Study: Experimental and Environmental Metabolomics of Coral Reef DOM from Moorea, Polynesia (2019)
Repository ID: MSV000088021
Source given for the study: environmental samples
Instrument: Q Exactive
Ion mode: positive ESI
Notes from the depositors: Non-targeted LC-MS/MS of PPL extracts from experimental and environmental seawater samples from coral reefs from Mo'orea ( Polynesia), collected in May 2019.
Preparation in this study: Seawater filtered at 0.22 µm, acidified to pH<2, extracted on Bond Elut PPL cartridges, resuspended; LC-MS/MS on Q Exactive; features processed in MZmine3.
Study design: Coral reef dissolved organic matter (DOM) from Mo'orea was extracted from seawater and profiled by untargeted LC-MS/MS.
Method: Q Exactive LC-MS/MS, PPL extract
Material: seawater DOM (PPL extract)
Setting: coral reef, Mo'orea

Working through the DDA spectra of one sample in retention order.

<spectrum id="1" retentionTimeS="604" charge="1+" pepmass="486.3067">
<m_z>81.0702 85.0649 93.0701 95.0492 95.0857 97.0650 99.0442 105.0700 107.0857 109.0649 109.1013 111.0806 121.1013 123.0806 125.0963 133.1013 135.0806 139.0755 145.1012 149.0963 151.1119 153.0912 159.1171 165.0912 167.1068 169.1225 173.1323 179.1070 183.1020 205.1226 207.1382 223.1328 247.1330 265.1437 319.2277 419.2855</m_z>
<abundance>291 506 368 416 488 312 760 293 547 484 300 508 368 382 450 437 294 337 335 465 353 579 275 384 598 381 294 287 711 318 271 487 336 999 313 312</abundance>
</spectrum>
Likely formula C25H40O8 ([M+NH4]+, ion C25H44NO8+).

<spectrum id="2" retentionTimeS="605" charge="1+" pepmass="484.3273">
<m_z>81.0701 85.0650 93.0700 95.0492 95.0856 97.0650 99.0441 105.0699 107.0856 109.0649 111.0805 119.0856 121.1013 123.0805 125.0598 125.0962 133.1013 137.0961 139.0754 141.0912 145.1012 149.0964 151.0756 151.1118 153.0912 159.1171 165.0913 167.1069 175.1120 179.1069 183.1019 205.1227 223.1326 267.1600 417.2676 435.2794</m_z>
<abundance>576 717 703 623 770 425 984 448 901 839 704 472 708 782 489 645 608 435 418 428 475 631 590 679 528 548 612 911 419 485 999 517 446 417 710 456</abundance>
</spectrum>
Likely formula C26H42O7 ([M+NH4]+, ion C26H46NO7+).

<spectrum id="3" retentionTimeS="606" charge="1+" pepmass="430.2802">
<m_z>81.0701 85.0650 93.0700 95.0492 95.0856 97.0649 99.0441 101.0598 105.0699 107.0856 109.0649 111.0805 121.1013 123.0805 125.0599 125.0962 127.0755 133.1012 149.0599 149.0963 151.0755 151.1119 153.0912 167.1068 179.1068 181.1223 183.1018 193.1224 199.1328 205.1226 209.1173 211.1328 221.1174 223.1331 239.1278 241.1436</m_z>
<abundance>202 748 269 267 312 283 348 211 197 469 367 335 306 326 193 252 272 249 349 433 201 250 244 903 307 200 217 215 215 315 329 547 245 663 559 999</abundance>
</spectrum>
Likely formula C22H36O7 ([M+NH4]+, ion C22H40NO7+).

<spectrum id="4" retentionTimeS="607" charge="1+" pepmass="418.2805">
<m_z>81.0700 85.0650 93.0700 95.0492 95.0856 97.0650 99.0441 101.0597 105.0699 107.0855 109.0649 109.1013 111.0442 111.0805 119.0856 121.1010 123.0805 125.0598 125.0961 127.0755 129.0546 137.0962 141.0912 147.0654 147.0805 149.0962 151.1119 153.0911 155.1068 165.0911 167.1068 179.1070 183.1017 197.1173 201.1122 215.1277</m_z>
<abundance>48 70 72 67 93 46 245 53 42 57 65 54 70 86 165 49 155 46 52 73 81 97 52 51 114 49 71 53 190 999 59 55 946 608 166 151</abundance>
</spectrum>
Likely formula C21H36O7 ([M+NH4]+, ion C21H40NO7+).

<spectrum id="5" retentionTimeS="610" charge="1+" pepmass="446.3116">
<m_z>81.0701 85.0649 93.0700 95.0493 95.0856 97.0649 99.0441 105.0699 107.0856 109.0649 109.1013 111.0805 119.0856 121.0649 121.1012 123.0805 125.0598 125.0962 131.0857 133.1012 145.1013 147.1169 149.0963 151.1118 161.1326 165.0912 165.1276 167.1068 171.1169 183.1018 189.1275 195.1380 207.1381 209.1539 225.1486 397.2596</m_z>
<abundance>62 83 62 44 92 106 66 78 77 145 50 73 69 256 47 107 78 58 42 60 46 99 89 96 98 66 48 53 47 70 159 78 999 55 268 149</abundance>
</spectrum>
Likely formula C23H40O7 ([M+NH4]+, ion C23H44NO7+).

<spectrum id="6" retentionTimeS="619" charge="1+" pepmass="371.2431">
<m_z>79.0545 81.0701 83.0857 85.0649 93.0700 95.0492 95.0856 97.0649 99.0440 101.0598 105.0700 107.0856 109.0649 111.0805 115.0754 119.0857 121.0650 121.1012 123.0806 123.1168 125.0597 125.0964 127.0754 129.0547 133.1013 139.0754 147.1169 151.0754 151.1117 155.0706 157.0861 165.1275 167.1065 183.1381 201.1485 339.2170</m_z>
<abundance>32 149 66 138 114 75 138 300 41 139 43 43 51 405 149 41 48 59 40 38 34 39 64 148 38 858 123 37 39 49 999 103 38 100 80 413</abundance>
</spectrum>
Likely formula C20H34O6 ([M+H]+, ion C20H35O6+).

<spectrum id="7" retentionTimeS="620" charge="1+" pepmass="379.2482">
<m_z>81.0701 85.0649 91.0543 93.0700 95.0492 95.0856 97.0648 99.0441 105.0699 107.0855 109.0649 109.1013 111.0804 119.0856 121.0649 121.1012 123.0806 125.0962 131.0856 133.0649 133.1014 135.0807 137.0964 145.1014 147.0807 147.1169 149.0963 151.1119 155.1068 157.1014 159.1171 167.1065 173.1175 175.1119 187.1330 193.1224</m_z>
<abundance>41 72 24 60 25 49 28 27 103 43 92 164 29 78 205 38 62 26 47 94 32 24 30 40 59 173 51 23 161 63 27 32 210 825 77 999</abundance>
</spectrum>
Ion formula C22H35O5+; adduct and structure open.

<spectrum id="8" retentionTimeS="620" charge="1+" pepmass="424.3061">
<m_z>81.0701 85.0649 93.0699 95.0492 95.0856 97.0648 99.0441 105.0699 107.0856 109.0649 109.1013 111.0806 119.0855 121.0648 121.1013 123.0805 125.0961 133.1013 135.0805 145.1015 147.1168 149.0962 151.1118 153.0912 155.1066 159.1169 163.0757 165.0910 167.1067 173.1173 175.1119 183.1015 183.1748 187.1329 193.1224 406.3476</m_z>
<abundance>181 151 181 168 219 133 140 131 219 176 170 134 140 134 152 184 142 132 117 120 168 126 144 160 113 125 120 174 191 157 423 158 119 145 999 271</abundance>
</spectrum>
Tentative composition C24H42NO5+.
Possible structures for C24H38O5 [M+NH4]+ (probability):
  6,7-Diacetoxy-8,14-labdadiene-13-ol, C=CC(C)(O)CCC1=C(C)C(OC(C)=O)C(OC(C)=O)C2C(C)(C)CCCC12C, p=13%
  other, p=87%

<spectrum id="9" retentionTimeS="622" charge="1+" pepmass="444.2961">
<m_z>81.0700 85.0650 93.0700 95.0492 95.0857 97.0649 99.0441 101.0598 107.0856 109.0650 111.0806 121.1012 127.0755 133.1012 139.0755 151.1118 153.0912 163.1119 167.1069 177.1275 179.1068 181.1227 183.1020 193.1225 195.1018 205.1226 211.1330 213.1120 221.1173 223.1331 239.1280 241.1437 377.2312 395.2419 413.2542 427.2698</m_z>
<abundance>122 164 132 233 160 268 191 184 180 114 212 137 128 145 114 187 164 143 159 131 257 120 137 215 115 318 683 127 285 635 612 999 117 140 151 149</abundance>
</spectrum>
Likely formula C23H38O7 ([M+NH4]+, ion C23H42NO7+).

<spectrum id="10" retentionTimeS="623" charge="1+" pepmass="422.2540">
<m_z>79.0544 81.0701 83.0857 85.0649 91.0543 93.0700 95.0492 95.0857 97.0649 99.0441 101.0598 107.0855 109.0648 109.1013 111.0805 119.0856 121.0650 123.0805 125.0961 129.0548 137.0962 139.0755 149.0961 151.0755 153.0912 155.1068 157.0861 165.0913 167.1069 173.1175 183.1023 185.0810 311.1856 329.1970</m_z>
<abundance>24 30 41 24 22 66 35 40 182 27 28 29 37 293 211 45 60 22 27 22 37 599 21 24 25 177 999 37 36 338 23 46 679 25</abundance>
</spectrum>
Ion formula C23H36NO6+; adduct and structure open.

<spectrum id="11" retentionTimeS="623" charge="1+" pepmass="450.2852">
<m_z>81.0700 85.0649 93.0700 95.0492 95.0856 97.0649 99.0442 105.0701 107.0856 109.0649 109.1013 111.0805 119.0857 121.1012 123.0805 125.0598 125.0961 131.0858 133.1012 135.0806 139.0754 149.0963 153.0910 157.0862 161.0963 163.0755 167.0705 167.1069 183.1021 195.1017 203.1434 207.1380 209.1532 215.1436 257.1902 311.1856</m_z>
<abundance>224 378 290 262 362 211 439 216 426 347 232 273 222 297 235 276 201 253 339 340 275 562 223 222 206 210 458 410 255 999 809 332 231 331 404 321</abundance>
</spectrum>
Ion formula C25H40NO6+; adduct and structure open.

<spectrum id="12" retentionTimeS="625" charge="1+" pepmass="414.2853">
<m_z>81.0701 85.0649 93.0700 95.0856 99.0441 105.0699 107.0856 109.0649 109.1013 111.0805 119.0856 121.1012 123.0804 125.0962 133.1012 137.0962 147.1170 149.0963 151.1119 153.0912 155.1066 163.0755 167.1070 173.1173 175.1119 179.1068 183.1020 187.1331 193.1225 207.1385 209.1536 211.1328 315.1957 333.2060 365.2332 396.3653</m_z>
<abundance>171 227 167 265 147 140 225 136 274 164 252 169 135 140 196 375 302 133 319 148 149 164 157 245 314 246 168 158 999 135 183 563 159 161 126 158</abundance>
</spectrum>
Ion formula C22H40NO6+; adduct and structure open.

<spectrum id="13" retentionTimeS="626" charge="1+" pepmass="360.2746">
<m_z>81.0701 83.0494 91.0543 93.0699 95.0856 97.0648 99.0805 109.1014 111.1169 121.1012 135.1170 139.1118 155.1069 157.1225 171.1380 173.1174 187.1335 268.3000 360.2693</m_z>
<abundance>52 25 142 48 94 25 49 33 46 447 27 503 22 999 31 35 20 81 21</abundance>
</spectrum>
Ion formula C19H38NO5+; adduct and structure open.

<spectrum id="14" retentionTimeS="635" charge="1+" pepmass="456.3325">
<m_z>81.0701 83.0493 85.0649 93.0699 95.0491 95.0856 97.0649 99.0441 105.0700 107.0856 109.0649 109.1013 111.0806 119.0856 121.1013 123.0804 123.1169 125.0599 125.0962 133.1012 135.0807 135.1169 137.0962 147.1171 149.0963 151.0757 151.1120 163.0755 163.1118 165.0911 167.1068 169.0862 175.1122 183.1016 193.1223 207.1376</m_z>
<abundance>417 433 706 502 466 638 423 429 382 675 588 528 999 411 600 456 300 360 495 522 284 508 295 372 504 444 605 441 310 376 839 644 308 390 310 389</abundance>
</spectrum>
Tentative composition C25H46NO6+.

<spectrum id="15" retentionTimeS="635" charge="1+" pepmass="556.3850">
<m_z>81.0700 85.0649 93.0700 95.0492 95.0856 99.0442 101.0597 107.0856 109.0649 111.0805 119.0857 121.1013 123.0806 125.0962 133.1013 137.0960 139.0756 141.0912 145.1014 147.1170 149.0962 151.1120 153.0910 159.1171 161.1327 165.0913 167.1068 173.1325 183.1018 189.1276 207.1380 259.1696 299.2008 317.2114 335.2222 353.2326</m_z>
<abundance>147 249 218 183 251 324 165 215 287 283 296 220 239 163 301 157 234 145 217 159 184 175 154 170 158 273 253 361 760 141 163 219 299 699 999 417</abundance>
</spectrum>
Likely formula C30H50O8 ([M+NH4]+, ion C30H54NO8+).

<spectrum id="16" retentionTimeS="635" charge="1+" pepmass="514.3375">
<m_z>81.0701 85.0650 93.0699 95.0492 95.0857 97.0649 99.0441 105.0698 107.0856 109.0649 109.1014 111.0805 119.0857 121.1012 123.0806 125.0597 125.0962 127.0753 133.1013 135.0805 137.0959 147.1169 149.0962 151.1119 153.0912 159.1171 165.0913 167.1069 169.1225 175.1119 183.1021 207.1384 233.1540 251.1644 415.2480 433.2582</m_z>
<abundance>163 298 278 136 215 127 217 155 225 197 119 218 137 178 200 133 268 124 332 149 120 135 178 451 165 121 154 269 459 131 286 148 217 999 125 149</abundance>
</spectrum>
Likely formula C27H44O8 ([M+NH4]+, ion C27H48NO8+).

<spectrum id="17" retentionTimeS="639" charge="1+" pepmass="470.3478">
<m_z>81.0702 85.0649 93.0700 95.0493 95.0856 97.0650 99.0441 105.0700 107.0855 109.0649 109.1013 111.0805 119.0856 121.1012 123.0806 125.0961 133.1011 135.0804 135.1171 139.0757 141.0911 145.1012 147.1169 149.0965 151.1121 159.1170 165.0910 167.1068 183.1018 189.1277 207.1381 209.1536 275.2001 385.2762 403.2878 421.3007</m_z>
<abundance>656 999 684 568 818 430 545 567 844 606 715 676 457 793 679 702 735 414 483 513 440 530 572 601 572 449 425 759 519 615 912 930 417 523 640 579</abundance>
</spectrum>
Likely formula C26H44O6 ([M+NH4]+, ion C26H48NO6+).

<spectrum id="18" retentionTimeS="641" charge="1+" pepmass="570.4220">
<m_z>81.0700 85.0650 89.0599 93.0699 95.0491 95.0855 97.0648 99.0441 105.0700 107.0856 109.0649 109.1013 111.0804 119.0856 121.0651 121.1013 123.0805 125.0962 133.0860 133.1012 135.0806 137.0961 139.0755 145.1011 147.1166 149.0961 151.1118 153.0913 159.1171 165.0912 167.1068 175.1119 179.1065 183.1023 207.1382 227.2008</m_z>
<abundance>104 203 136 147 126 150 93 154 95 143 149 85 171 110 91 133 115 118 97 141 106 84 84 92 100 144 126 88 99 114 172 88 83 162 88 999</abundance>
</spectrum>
Likely formula C28H56O10 ([M+NH4]+, ion C28H60NO10+).
Possible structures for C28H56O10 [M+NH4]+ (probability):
  CCCCCCCCCCCC(=O)OCCOCCOCCOCCOCCOCCOCCOCCO, p=49%
  other, p=51%
